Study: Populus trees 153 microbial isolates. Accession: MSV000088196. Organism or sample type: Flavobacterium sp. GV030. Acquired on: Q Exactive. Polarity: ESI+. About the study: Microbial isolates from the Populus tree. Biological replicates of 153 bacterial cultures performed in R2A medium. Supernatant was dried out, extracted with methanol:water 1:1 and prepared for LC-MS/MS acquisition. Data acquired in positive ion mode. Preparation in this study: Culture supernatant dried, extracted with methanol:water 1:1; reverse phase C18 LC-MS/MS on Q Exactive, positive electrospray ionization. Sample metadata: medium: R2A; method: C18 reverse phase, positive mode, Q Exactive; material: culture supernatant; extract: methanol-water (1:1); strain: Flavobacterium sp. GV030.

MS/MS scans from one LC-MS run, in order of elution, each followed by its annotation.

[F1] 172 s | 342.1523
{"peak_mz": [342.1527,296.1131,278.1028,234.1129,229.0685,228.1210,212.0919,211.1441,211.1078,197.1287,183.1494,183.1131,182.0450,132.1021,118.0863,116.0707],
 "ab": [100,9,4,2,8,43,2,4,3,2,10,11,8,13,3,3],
 "label": ["C14H25NNaO7+ (precursor)","","","C13H16NO3+","C8H14NaO6+","C9H19NNaO4+","C10H14NO4+","","","","","","C8H8NO4+","C6H14NO2+","C5H12NO2+","C5H10NO2+"]}
Assignment: Ion C14H25NNaO7+, likely [M+Na]+ of C14H25NO7; structure open. Class: Carboxylic acids and derivatives. Another ion of the same compound would help confirm this. Estimated probability 0.93.

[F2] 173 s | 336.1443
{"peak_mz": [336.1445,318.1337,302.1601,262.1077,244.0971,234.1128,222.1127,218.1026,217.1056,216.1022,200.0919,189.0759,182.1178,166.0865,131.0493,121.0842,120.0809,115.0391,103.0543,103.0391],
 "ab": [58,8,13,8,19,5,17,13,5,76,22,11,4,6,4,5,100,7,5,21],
 "label": ["C17H22NO6+ (precursor)","C17H20NO5+","","C14H16NO4+","C14H14NO3+","C13H16NO3+","C12H16NO3+","C9H16NO5+","","C13H14NO2+","C9H14NO4+","C8H13O5+","C10H16NO2+","C9H12NO2+","C9H7O+","","C8H10N+","C5H7O3+","C8H7+","C4H7O3+"]}
Assignment: The ion is C17H22NO6+. Class: Carboxylic acids and derivatives. Estimated probability 0.91.

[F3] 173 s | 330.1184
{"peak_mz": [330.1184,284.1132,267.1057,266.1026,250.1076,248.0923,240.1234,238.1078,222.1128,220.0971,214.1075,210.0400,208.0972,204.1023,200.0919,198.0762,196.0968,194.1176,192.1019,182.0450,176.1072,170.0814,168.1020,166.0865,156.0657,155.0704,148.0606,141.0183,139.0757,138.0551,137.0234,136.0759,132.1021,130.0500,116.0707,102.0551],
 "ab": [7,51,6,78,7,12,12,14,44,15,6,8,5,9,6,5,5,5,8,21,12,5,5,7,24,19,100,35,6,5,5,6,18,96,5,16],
 "label": ["C14H20NO8+ (precursor)","C13H18NO6+","","C13H16NO5+","C13H16NO4+","C13H14NO4+","C12H18NO4+","C12H16NO4+","C12H16NO3+","C12H14NO3+","C10H16NO4+","C9H8NO5+","C11H14NO3+","C12H14NO2+","C9H14NO4+","C9H12NO4+","C10H14NO3+","C11H16NO2+","C11H14NO2+","C8H8NO4+","C11H14NO+","C8H12NO3+","C9H14NO2+","C9H12NO2+","C7H10NO3+","C8H11O3+","C5H10NO4+","C6H5O4+","C8H11O2+","C7H8NO2+","C7H5O3+","C8H10NO+","C6H14NO2+","C5H8NO3+","C5H10NO2+","C4H8NO2+"]}
Assignment: Ion C14H20NO8+, likely [M+H]+ of C14H19NO8; structure open. Class: Carboxylic acids and derivatives. Estimated probability 0.98.

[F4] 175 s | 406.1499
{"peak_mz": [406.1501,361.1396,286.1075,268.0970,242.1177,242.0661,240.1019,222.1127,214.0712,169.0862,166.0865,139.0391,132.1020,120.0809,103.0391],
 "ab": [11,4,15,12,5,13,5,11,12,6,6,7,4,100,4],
 "label": ["C20H24NO8+ (precursor)","","C16H16NO4+","C16H14NO3+","C15H16NO2+","C10H12NO6+","C15H14NO2+","C12H16NO3+","C9H12NO5+","C9H13O3+","C9H12NO2+","C7H7O3+","C6H14NO2+","C8H10N+","C4H7O3+"]}
Assignment: Best ion formula, uncertain: C20H24NO8+. Estimated probability 0.52.

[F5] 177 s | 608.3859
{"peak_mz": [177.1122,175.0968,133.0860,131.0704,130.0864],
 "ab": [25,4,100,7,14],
 "label": ["C8H17O4+","C8H15O4+","C6H13O3+","C6H11O3+",""]}
Assignment: The ion is C26H58NO14+. Class: Organooxygen compounds. Estimated probability 0.99.

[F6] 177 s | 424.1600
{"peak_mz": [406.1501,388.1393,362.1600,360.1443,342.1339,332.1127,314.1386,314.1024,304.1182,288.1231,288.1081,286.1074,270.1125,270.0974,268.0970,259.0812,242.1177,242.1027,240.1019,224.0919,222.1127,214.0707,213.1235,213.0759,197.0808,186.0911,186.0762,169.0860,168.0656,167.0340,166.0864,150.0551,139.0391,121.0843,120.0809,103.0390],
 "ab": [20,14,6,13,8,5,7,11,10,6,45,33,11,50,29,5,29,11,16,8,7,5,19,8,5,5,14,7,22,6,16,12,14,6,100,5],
 "label": ["C20H24NO8+","C20H22NO7+","C19H24NO6+","C19H22NO6+","C19H20NO5+","C17H18NO6+","C18H20NO4+","C17H16NO5+","C16H18NO5+","C16H18NO4+","C12H18NO7+","C16H16NO4+","C16H16NO3+","C12H16NO6+","","C11H15O7+","C15H16NO2+","C11H16NO5+","C15H14NO2+","C11H14NO4+","C12H16NO3+","C9H12NO5+","","C10H13O5+","C10H13O4+","C12H12NO+","C8H12NO4+","C9H13O3+","C8H10NO3+","C8H7O4+","C9H12NO2+","C8H8NO2+","C7H7O3+","","C8H10N+","C4H7O3+"]}
Assignment: The ion is C20H26NO9+. Class: Carboxylic acids and derivatives. Estimated probability 1.00.

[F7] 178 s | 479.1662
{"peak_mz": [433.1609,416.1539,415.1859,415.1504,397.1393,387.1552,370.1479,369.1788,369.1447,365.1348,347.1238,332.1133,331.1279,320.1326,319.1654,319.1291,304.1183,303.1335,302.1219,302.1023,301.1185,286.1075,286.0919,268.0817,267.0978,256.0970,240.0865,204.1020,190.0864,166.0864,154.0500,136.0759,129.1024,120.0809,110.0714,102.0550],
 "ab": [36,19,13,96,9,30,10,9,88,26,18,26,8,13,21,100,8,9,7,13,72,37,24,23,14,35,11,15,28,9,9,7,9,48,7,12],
 "label": ["C21H25N2O8+","","","C21H23N2O7+","C21H21N2O6+","C20H23N2O6+","","","C20H21N2O5+","C17H21N2O7+","C17H19N2O6+","C17H18NO6+","C17H19N2O5+","","C17H23N2O4+","C16H19N2O5+","C16H18NO5+","C16H19N2O4+","","C16H16NO5+","C16H17N2O4+","C16H16NO4+","C12H16NO7+","C12H14NO6+","C12H15N2O5+","C15H14NO3+","C11H14NO5+","C12H14NO2+","C11H12NO2+","C9H12NO2+","C7H8NO3+","C8H10NO+","C6H13N2O+","C8H10N+","","C4H8NO2+"]}
Assignment: Best ion formula, uncertain: C22H27N2O10+. Estimated probability 0.52.

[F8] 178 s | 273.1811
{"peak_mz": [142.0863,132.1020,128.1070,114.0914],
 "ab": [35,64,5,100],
 "label": ["C7H12NO2+","C6H14NO2+","C7H14NO+","C6H12NO+"]}
Assignment: Ion C13H25N2O4+, likely [M+H]+ of C13H24N2O4; structure open. Class: Carboxylic acids and derivatives. Estimated probability 1.00.

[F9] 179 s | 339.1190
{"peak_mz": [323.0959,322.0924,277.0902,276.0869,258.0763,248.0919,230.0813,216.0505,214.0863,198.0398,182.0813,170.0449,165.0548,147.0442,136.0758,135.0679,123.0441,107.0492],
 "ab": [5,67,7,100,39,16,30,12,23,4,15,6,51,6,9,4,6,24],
 "label": ["","C15H16NO7+","","C14H14NO5+","C14H12NO4+","C13H14NO4+","C13H12NO3+","C8H10NO6+","C13H12NO2+","C8H8NO5+","C9H12NO3+","C7H8NO4+","C9H9O3+","C9H7O2+","C8H10NO+","","C7H7O2+","C7H7O+"]}
Assignment: The ion is C15H19N2O7+. Class: Carboxylic acids and derivatives. Estimated probability 1.00.

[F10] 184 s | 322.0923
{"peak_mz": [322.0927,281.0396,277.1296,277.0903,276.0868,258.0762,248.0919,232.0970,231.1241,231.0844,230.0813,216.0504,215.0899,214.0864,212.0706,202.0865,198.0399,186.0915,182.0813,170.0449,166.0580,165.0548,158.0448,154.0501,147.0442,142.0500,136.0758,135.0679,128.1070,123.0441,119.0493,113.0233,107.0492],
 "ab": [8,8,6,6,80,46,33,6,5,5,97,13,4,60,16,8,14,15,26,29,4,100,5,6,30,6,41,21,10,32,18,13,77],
 "label": ["C15H16NO7+ (precursor)","","","","C14H14NO5+","C14H12NO4+","C13H14NO4+","C13H14NO3+","","","C13H12NO3+","C8H10NO6+","","C13H12NO2+","C13H10NO2+","C12H12NO2+","C8H8NO5+","C12H12NO+","C9H12NO3+","C7H8NO4+","","C9H9O3+","C6H8NO4+","C7H8NO3+","C9H7O2+","C6H8NO3+","C8H10NO+","C8H9NO+•","","C7H7O2+","C8H7O+","C5H5O3+","C7H7O+"]}
Assignment: The ion is C15H16NO7+. Class: Carboxylic acids and derivatives. Estimated probability 1.00.

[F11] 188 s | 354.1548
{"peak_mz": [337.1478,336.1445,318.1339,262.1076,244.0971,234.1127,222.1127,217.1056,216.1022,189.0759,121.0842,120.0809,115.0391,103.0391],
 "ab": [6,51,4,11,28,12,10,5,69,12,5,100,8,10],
 "label": ["","C17H22NO6+","C17H20NO5+","C14H16NO4+","C14H14NO3+","C13H16NO3+","C12H16NO3+","","C13H14NO2+","C8H13O5+","","C8H10N+","C5H7O3+","C4H7O3+"]}
Assignment: Ion C17H24NO7+, likely [M+H]+ of C17H23NO7; structure open. Class: Carboxylic acids and derivatives. Estimated probability 1.00.

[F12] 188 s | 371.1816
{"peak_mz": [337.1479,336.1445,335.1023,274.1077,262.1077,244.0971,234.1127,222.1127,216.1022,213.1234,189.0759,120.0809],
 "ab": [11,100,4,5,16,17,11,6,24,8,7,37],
 "label": ["","C17H22NO6+","","C15H16NO4+","C14H16NO4+","C14H14NO3+","C13H16NO3+","C12H16NO3+","","C10H17N2O3+","C8H13O5+","C8H10N+"]}
Assignment: Ion C17H27N2O7+, likely [M+NH4]+ of C17H23NO7; structure open. Class: Carboxylic acids and derivatives. Estimated probability 0.98.

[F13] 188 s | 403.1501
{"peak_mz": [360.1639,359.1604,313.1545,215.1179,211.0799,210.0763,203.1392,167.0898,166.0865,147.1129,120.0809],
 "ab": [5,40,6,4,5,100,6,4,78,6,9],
 "label": ["","C19H23N2O5+","C18H21N2O3+","C13H15N2O+","","C10H12NO4+","","","C9H12NO2+","C6H15N2O2+","C8H10N+"]}
Assignment: Ion C20H23N2O7+, likely [M+H]+ of C20H22N2O7; structure open. Class: Carboxylic acids and derivatives. Estimated probability 0.87.

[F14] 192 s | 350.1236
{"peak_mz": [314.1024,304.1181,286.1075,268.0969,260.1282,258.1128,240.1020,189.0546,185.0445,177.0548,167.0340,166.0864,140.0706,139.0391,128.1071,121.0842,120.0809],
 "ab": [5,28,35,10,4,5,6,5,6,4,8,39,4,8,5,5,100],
 "label": ["C17H16NO5+","C16H18NO5+","C16H16NO4+","C16H14NO3+","C15H18NO3+","C15H16NO3+","C15H14NO2+","C11H9O3+","C8H9O5+","C10H9O3+","C8H7O4+","C9H12NO2+","C7H10NO2+","C7H7O3+","C7H14NO+","","C8H10N+"]}
Assignment: Ion C17H20NO7+, likely [M+H]+ of C17H19NO7; structure open. Class: Carboxylic acids and derivatives. Estimated probability 0.97.

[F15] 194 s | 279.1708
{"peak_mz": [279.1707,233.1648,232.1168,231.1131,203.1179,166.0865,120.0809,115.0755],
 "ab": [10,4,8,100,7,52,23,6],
 "label": ["C15H23N2O3+ (precursor)","C14H21N2O+","","C13H15N2O2+","C12H15N2O+","C9H12NO2+","C8H10N+","C6H11O2+"]}
Assignment: The ion is C15H23N2O3+. Class: Carboxylic acids and derivatives. Estimated probability 0.99.

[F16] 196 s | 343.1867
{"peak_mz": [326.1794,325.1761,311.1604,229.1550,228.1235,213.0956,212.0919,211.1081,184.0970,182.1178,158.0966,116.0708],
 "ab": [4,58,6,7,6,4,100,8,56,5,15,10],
 "label": ["","C16H25N2O5+","C15H23N2O5+","C11H21N2O3+","C11H18NO4+","","C10H14NO4+","C10H15N2O3+","C9H14NO3+","C10H16NO2+","C11H12N+","C5H10NO2+"]}
Assignment: Ion C16H27N2O6+, likely [M+H]+ of C16H26N2O6; structure open. Estimated probability 0.98.
Possible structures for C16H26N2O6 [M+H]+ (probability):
CCC(C)C(NC(=O)C1CCCN1C(=O)CCCC(=O)O)C(=O)O (in silico) (7%)
CC(C)CC(NC(=O)C1CCCN1C(=O)CCCC(=O)O)C(=O)O (in silico) (5%)
something else (88%)

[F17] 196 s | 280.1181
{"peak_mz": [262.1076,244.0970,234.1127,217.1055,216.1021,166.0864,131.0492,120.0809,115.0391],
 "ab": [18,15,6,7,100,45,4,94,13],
 "label": ["C14H16NO4+","C14H14NO3+","C13H16NO3+","","C13H14NO2+","C9H12NO2+","C9H7O+","C8H10N+","C5H7O3+"]}
Assignment: Ion C14H18NO5+, likely [M+H]+ of C14H17NO5; structure open. Class: Carboxylic acids and derivatives. Estimated probability 1.00.
Possible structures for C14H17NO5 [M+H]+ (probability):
5-[[(1S)-1-carboxy-2-phenylethyl]amino]-5-oxopentanoic acid, O=C(O)CCCC(=O)NC(Cc1ccccc1)C(=O)O (14%)
CC(CC(=O)NC(Cc1ccccc1)C(=O)O)C(=O)O (in silico) (4%)
CC(CC(=O)O)C(=O)NC(Cc1ccccc1)C(=O)O (in silico) (4%)
something else (78%)

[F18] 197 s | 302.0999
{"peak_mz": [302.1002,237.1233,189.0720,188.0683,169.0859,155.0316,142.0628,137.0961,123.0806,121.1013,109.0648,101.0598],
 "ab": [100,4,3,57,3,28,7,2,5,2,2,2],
 "label": ["C14H17NNaO5+ (precursor)","","","C9H11NNaO2+","C9H13O3+","C5H8NaO4+","C8H9NNa+","C9H13O+","C8H11O+","C9H13+","C7H9O+","C5H9O2+"]}
Assignment: Ion C14H17NNaO5+, likely [M+Na]+ of C14H17NO5; structure open. Class: Carboxylic acids and derivatives. Estimated probability 0.96.
